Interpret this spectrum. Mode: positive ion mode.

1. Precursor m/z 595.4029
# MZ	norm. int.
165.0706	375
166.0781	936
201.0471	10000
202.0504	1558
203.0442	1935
Unassigned. Retention 6.5 min.

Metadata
Organism: Homo sapiens
Instrument: Q Exactive
Preparation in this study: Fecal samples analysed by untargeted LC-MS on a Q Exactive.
Material: feces
Clinical group: inflammatory bowel disease
Title: IBD Stool Samples Metabolomics
Keywords: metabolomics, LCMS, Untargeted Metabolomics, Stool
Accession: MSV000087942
